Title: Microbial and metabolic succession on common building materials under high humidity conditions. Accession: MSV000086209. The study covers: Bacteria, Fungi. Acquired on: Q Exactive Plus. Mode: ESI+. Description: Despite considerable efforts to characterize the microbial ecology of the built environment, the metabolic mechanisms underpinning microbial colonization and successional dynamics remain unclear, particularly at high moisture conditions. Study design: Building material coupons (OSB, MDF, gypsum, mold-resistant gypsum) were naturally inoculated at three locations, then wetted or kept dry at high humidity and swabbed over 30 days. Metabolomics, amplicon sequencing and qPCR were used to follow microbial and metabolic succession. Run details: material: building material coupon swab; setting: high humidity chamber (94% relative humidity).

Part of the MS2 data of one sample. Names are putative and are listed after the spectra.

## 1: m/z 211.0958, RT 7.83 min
(193.122, 11) | (193.085, 100) <C11H13O3+ (loss of H2O)> | (165.090, 12) <C10H13O2+ (loss of CH2O2)> | (149.059, 25) <C9H9O2+ (loss of C2H6O2)>
(147.116, 15) | (147.080, 15) <C10H11O+ (loss of CH2O2 + H2O)> | (119.086, 10) <C9H11+ (loss of C2H4O4)> | (107.086, 10) <C8H11+>
(105.033, 11) <C7H5O+> | (95.086, 11) <C7H11+>
## 2: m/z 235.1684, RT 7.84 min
(235.168, 100) <precursor> | (217.194, 36) | (217.050, 15) | (177.127, 39) <C12H17O+ (loss of C3H6O)>
(159.065, 27) | (133.101, 15) <C10H13+> | (119.085, 23) <C9H11+> | (105.070, 15) <C8H9+>
(101.060, 21) <C5H9O2+> | (95.086, 21) <C7H11+>
## 3: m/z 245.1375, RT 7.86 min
(245.135, 41) | (227.126, 43) | (191.106, 37) <C12H15O2+ (loss of 3 H2O)> | (171.101, 55) <C9H15O3+ (loss of C3H6O2)>
(163.111, 28) <C11H15O+ (loss of CH6O4)> | (145.100, 31) <C11H13+> | (125.096, 100) <C8H13O+> | (121.101, 34) <C9H13+>
(107.086, 32) <C8H11+> | (97.101, 75) <C7H13+>
## 4: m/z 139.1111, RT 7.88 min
(139.111, 99) <precursor> | (121.101, 56) <C9H13+ (loss of H2O)> | (97.065, 39) <C6H9O+ (loss of C3H6)> | (95.086, 38) <C7H11+ (loss of C2H4O)>
(93.070, 100) <C7H9+ (loss of C2H6O)> | (83.050, 99) <C5H7O+ (loss of C4H8)> | (81.070, 30) <C6H9+ (loss of C3H6O)> | (79.055, 24) <C6H7+ (loss of C3H8O)>
(69.070, 39) <C5H9+ (loss of C4H6O)> | (56.965, 100)
## 5: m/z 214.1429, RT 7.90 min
(196.132, 100) <C11H18NO2+ (loss of H2O)> | (178.095, 14) | (177.091, 12) | (168.138, 42) <C10H18NO+ (loss of CH2O2)>
(167.107, 12) <C10H15O2+ (loss of CH5NO)> | (149.096, 21) <C10H13O+ (loss of CH7NO2)> | (131.085, 14) <C10H11+ (loss of CH9NO3)> | (109.101, 16) <C8H13+>
(107.086, 29) <C8H11+> | (95.086, 12) <C7H11+>
## 6: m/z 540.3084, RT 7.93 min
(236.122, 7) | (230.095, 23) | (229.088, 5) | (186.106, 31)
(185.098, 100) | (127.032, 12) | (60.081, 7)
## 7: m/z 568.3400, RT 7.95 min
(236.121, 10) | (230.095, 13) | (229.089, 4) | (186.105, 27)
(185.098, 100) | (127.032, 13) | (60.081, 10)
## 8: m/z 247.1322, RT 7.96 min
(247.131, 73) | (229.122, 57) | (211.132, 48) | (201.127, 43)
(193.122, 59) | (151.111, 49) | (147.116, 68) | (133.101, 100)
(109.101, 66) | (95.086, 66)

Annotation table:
1 (211.0958): Ion C11H15O4+, likely [M+H]+ of C11H14O4; structure open.
2 (235.1684): Composition C15H23O2+; not identified further.
3 (245.1375): Composition C12H21O5+; not identified further.
Possible structures for C12H20O5 [M+H]+ (probability): O=C(O)CCCCCCCC(=O)OCC1CO1 (in silico), p=0.07; none of these, p=0.93
4 (139.1111): Composition C9H15O+; not identified further.
5 (214.1429): Ion C11H20NO3+, likely [M+H]+ of C11H19NO3; structure open.
Possible structures for C11H19NO3 [M+H]+ (probability): 2-(octanoylamino)prop-2-enoic acid, C=C(NC(=O)CCCCCCC)C(=O)O, p=0.21; none of these, p=0.79
6 (540.3084): Unknown.
7 (568.3400): Unassigned.
8 (247.1322): Unassigned.
